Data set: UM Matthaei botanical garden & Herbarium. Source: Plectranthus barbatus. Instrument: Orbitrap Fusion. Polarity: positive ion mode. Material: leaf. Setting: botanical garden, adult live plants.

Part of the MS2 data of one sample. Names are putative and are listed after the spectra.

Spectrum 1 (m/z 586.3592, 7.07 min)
Intense (above 40% of base peak): 109.1015 [C8H13+],285.1849 [C19H25O2+],287.2004 [C19H27O2+],297.1846 [C20H25O2+],315.1954 [C20H27O3+] | Moderate (10-40%): 121.1014 [C9H13+],269.1904 [C19H25O+],303.1955 [C19H27O3+],377.2679 [C23H37O4+],389.2683 [C24H37O4+]
Spectrum 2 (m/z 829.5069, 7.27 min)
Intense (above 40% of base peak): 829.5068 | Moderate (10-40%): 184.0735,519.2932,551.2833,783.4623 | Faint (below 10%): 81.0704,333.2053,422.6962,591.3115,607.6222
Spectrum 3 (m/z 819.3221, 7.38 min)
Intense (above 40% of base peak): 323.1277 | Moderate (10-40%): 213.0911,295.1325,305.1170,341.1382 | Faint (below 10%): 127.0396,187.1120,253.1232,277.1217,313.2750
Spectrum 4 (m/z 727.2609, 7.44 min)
Intense (above 40% of base peak): 456.1555 [C26H22N3O5+],683.2724 [C37H39N4O9+ loss of CO2] | Moderate (10-40%): 136.0757 [C8H10NO+],438.1424,444.1904 [C23H28N2O7+•],476.1800 [C23H28N2O9+•],488.1825 [C27H26N3O6+],591.2240,623.2487,727.2615 [precursor]

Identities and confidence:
1 (586.3592): Ion C30H52NO10+, likely [M+NH4]+ of C30H48O10; structure open. Confidence 0.95.
2 (829.5069): Unassigned.
3 (819.3221): Unassigned.
4 (727.2609): Ion C38H39N4O11+, likely [M+H]+ of C38H38N4O11; structure open. Likely class: Tetrapyrroles and derivatives. Confidence 0.96.
Candidates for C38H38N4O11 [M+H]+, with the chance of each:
  C#CC1=C(C)C(=CC2=NC(=C3c4[nH]c(Cc5[nH]c(C=O)c(C)c5CCOC(=O)CC(=O)O)c(C)c4C(=O)C3C(=O)OC)C(CCC(=O)O)C2C)NC1=O (in silico): 0.18
  something else: 0.82
